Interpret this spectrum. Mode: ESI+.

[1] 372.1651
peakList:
  87.0446: 100  # C4H7O2+
  89.0602: 59  # C4H9O2+
  337.1309: 44
  133.0860: 40
  131.0704: 32  # C6H11O3+
  319.1198: 28
  291.1248: 27
  355.1414: 22
  309.1354: 18
  273.1141: 17
ID: C17H26NO8+; most likely C17H22O8 as [M+NH4]+. No structure assigned. It comes off at 4.1 min.

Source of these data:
Source given for the study: environmental samples
MS platform: Q Exactive
Preparation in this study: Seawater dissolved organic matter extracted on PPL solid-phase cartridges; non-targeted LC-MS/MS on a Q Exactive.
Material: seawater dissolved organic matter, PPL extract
Extract: PPL solid-phase extraction
Setting: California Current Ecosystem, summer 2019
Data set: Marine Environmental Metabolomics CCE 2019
